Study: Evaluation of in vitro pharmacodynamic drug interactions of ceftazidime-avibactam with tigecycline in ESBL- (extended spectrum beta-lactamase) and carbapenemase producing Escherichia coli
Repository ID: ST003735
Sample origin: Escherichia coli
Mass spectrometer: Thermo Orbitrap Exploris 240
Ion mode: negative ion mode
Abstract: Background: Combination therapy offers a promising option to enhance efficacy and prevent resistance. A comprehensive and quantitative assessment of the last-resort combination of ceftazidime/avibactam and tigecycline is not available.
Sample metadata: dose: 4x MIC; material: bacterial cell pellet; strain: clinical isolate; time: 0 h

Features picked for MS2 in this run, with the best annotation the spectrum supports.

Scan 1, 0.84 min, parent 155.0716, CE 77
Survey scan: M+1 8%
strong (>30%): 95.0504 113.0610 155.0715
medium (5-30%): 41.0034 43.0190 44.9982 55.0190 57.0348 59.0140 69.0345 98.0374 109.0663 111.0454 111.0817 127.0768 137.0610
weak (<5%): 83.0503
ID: Composition C8H11O3-; not identified further. Estimated probability 1.00.
Peak formulas, by exact mass: 41.0034 = C2HO- (C6H10O2 lost); 43.0190 = C2H3O- (C6H8O2 lost); 44.9982 = CHO2- (C7H10O lost); 55.0190 = C3H3O- (C5H8O2 lost); 57.0348 = C3H5O- (C5H6O2 lost); 59.0140 = C2H3O2- (C6H8O lost); 69.0345 = C4H5O- (C4H6O2 lost); 83.0503 = C5H7O- (C3H4O2 lost); 95.0504 = C6H7O- (C2H4O2 lost); 109.0663 = C7H9O- (CH2O2 lost); 111.0454 = C6H7O2- (C2H4O lost); 111.0817 = C7H11O- (CO2 lost); 113.0610 = C6H9O2- (C2H2O lost); 127.0768 = C7H11O2- (CO lost); 137.0610 = C8H9O2- (H2O lost); 155.0715 = precursor

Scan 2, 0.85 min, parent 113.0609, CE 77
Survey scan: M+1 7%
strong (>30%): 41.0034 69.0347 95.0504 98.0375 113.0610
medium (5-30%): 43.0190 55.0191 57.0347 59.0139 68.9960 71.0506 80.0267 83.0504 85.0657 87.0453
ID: Composition C6H9O2-; not identified further. Class: Organooxygen compounds. Estimated probability 1.00.
Peak formulas, by exact mass: 41.0034 = C2HO- (C4H8O lost); 43.0190 = C2H3O- (C4H6O lost); 55.0191 = C3H3O- (C3H6O lost); 57.0347 = C3H5O- (C3H4O lost); 59.0139 = C2H3O2- (C4H6 lost); 69.0347 = C4H5O- (C2H4O lost); 71.0506 = C4H7O- (C2H2O lost); 83.0504 = C5H7O- (CH2O lost); 85.0657 = C5H9O- (CO lost); 87.0453 = C4H7O2- (C2H2 lost); 95.0504 = C6H7O- (H2O lost); 113.0610 = precursor

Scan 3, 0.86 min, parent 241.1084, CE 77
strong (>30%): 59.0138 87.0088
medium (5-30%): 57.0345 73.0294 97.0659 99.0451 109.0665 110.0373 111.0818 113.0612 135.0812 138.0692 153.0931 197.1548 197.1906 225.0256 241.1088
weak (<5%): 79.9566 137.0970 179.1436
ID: Composition C12H17O5-; not identified further. Estimated probability 1.00.
Peak formulas, by exact mass: 57.0345 = C3H5O- (C9H12O4 lost); 59.0138 = C2H3O2- (C10H14O3 lost); 73.0294 = C3H5O2- (C9H12O3 lost); 87.0088 = C3H3O3- (C9H14O2 lost); 97.0659 = C6H9O- (C6H8O4 lost); 99.0451 = C5H7O2- (C7H10O3 lost); 109.0665 = C7H9O- (C5H8O4 lost); 111.0818 = C7H11O- (C5H6O4 lost); 113.0612 = C6H9O2- (C6H8O3 lost); 135.0812 = C9H11O- (C3H6O4 lost); 137.0970 = C9H13O- (C3H4O4 lost); 153.0931 = C9H13O2- (C3H4O3 lost); 241.1088 = precursor
